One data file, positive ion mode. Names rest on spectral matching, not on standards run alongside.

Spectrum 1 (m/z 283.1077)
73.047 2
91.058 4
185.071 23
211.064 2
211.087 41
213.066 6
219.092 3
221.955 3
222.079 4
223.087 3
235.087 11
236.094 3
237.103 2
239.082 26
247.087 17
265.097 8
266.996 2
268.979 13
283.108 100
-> Composition C16H15N2O3+; not identified further. Eluted at 98 s.
Peak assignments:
283.108 C16H15N2O3+ (precursor)
265.097 C16H13N2O2+
247.087 C16H11N2O+
239.082 C14H11N2O2+
237.103 C15H13N2O+
235.087 C15H11N2O+
223.087 C14H11N2O+
219.092 C15H11N2+
213.066 C12H9N2O2+
211.087 C13H11N2O+
185.071 C11H9N2O+

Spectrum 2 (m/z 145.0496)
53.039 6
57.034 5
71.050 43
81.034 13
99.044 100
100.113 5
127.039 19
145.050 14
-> Composition C6H9O4+; not identified further. Possibly formed in the source. Eluted at 98 s.
Peak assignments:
145.050 C6H9O4+ (precursor)
127.039 C6H7O3+
99.044 C5H7O2+
81.034 C5H5O+
71.050 C4H7O+
57.034 C3H5O+
53.039 C4H5+

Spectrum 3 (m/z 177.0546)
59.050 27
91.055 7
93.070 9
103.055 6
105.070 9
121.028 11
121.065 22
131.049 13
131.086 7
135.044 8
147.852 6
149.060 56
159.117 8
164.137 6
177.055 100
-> Composition C10H9O3+; not identified further. Eluted at 101 s.
Peak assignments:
177.055 C10H9O3+ (precursor)
149.060 C9H9O2+
135.044 C8H7O2+
131.049 C9H7O+
121.065 C8H9O+
121.028 C7H5O2+
105.070 C8H9+
103.055 C8H7+
93.070 C7H9+
91.055 C7H7+

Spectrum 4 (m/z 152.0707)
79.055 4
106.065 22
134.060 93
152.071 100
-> Composition C8H10NO2+; not identified further. Eluted at 96 s.
Peak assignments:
152.071 C8H10NO2+ (precursor)
134.060 C8H8NO+
106.065 C7H8N+
79.055 C6H7+

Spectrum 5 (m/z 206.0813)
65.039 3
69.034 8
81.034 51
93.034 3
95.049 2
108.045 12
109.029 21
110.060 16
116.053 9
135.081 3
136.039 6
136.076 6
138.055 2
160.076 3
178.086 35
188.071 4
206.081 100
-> Composition C11H12NO3+; not identified further. Eluted at 99 s.
Peak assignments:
206.081 C11H12NO3+ (precursor)
188.071 C11H10NO2+
178.086 C10H12NO2+
160.076 C10H10NO+
138.055 C7H8NO2+
136.076 C8H10NO+
136.039 C7H6NO2+
135.081 C9H11O+
110.060 C6H8NO+
109.029 C6H5O2+
108.045 C6H6NO+
95.049 C6H7O+
93.034 C6H5O+
81.034 C5H5O+
69.034 C4H5O+
65.039 C5H5+

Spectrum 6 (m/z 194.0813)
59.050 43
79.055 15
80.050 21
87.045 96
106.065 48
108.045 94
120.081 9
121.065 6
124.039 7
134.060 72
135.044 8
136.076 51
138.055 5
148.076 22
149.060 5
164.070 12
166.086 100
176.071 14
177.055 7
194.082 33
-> Composition C10H12NO3+; not identified further. Eluted at 94 s.
Peak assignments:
194.082 C10H12NO3+ (precursor)
177.055 C10H9O3+
176.071 C10H10NO2+
166.086 C9H12NO2+
164.070 C9H10NO2+
149.060 C9H9O2+
148.076 C9H10NO+
138.055 C7H8NO2+
136.076 C8H10NO+
135.044 C8H7O2+
134.060 C8H8NO+
124.039 C6H6NO2+
121.065 C8H9O+
120.081 C8H10N+
108.045 C6H6NO+
106.065 C7H8N+
87.045 C4H7O2+
80.050 C5H6N+
79.055 C6H7+
59.050 C3H7O+

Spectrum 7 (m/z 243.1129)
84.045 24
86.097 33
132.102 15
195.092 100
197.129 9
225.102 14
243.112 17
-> C14H15N2O2+; most likely C14H14N2O2 as [M+H]+. No structure assigned. Eluted at 95 s.
Peak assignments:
243.112 C14H15N2O2+ (precursor)
225.102 C14H13N2O+
195.092 C13H11N2+
84.045 C4H6NO+
Structure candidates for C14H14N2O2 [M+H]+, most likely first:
48% Fusarindole C, OCCC(O)c1nccc2c1[nH]c1ccccc12
3% [3-(hydroxymethyl)-9-methylpyrido[3,4-b]indol-4-yl]methanol, Cn1c2ccccc2c2c(CO)c(CO)ncc21
49% none of these

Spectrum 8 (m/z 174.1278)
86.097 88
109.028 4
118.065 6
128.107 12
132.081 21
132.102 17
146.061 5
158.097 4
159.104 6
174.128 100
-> Composition C12H16N+; not identified further. Eluted at 99 s.
Peak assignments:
174.128 C12H16N+ (precursor)
158.097 C11H12N+
132.081 C9H10N+
118.065 C8H8N+
86.097 C5H12N+
Structure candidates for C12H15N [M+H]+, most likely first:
35% 2,2,4-Trimethyl-1,2-dihydroquinoline, CC1=CC(C)(C)Nc2ccccc21
65% none of these

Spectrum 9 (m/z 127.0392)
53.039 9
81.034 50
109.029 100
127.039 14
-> Composition C6H7O3+; not identified further. Eluted at 100 s.
Peak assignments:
127.039 C6H7O3+ (precursor)
109.029 C6H5O2+
81.034 C5H5O+
53.039 C4H5+

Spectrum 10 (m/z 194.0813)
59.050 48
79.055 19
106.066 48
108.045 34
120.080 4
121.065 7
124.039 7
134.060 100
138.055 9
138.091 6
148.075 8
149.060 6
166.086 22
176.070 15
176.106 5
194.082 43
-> Composition C10H12NO3+; not identified further. Eluted at 100 s.
Peak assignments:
194.082 C10H12NO3+ (precursor)
176.070 C10H10NO2+
166.086 C9H12NO2+
149.060 C9H9O2+
148.075 C9H10NO+
138.091 C8H12NO+
138.055 C7H8NO2+
134.060 C8H8NO+
124.039 C6H6NO2+
121.065 C8H9O+
120.080 C8H10N+
108.045 C6H6NO+
106.066 C7H8N+
79.055 C6H7+
59.050 C3H7O+

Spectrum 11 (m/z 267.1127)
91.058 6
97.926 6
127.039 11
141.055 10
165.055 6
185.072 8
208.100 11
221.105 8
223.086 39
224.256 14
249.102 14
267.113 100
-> Composition C16H15N2O2+; not identified further. Eluted at 98 s.
Peak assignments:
267.113 C16H15N2O2+ (precursor)
249.102 C16H13N2O+
223.086 C14H11N2O+
208.100 C14H12N2+•
185.072 C11H9N2O+

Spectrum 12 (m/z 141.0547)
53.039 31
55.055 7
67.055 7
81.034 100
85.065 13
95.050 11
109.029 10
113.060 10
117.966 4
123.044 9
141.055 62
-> Composition C7H9O3+; not identified further. Eluted at 96 s.
Peak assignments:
141.055 C7H9O3+ (precursor)
123.044 C7H7O2+
113.060 C6H9O2+
109.029 C6H5O2+
95.050 C6H7O+
85.065 C5H9O+
81.034 C5H5O+
67.055 C5H7+
55.055 C4H7+
53.039 C4H5+

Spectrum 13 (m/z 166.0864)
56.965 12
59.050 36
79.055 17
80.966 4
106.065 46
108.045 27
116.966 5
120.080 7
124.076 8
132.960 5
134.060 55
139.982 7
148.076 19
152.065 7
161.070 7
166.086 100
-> Composition C9H12NO2+; not identified further. Eluted at 99 s.
Peak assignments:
166.086 C9H12NO2+ (precursor)
148.076 C9H10NO+
134.060 C8H8NO+
124.076 C7H10NO+
120.080 C8H10N+
108.045 C6H6NO+
106.065 C7H8N+
79.055 C6H7+
59.050 C3H7O+

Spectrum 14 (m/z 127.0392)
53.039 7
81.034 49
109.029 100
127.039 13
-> Composition C6H7O3+; not identified further. Possibly formed in the source. Eluted at 95 s.
Peak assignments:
127.039 C6H7O3+ (precursor)
109.029 C6H5O2+
81.034 C5H5O+
53.039 C4H5+

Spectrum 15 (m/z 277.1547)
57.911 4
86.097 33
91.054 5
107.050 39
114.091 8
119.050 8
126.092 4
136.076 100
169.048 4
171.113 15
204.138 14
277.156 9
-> Putatively Cyclo(Tyr-Leu) (C15H20N2O3, [M+H]+): CC(C)CC1NC(=O)C(Cc2ccc(O)cc2)NC1=O A positional isomer or stereoisomer could give the same spectrum. Eluted at 97 s.
Peak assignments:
277.156 C15H21N2O3+ (precursor)
204.138 C13H18NO+
171.113 C8H15N2O2+
136.076 C8H10NO+
126.092 C7H12NO+
119.050 C8H7O+
114.091 C6H12NO+
107.050 C7H7O+
91.054 C7H7+
86.097 C5H12N+

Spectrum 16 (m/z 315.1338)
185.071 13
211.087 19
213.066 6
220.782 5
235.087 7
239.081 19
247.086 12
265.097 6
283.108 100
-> C17H19N2O4+; most likely C17H18N2O4 as [M+H]+. No structure assigned. Eluted at 97 s.
Peak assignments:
283.108 C16H15N2O3+
265.097 C16H13N2O2+
239.081 C14H11N2O2+
235.087 C15H11N2O+
213.066 C12H9N2O2+
211.087 C13H11N2O+
185.071 C11H9N2O+
Structure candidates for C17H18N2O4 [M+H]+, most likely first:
18% COC(CC(=O)c1nccc2c1[nH]c1ccccc12)C(O)CO (in silico)
82% none of these

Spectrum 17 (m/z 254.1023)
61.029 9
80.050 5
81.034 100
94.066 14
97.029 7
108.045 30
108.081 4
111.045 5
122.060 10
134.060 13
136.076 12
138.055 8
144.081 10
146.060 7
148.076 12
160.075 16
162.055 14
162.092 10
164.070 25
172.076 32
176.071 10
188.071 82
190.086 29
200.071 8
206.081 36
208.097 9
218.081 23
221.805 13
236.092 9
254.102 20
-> C12H16NO5+; most likely C12H15NO5 as [M+H]+. No structure assigned. Eluted at 97 s.
Peak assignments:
254.102 C12H16NO5+ (precursor)
236.092 C12H14NO4+
218.081 C12H12NO3+
208.097 C11H14NO3+
206.081 C11H12NO3+
200.071 C12H10NO2+
190.086 C11H12NO2+
188.071 C11H10NO2+
176.071 C10H10NO2+
172.076 C11H10NO+
164.070 C9H10NO2+
162.092 C10H12NO+
162.055 C9H8NO2+
160.075 C10H10NO+
148.076 C9H10NO+
146.060 C9H8NO+
144.081 C10H10N+
138.055 C7H8NO2+
136.076 C8H10NO+
134.060 C8H8NO+
122.060 C7H8NO+
111.045 C6H7O2+
108.081 C7H10N+
108.045 C6H6NO+
97.029 C5H5O2+
94.066 C6H8N+
81.034 C5H5O+
80.050 C5H6N+
61.029 C2H5O2+
Structure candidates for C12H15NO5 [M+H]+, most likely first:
27% O=Cc1ccc2n1CC1(CC(O)C(CO)O1)OC2
15% O=Cc1ccc2n1CC1(CC(O)C(O)CO1)OC2
5% O=Cc1ccc2n1CC1(CC2)OC(O)C(CO)O1
53% none of these

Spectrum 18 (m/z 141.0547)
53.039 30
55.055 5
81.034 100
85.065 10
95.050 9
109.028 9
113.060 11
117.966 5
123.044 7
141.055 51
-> Composition C7H9O3+; not identified further. Eluted at 102 s.
Peak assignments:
141.055 C7H9O3+ (precursor)
123.044 C7H7O2+
113.060 C6H9O2+
109.028 C6H5O2+
95.050 C6H7O+
85.065 C5H9O+
81.034 C5H5O+
55.055 C4H7+
53.039 C4H5+

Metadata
The study covers: Botrytis cinerea, Bacillus subtilis
Acquired on: Q Exactive HF
Method: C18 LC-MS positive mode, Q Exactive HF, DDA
Title: Botrytis-Bacillus - Interaction
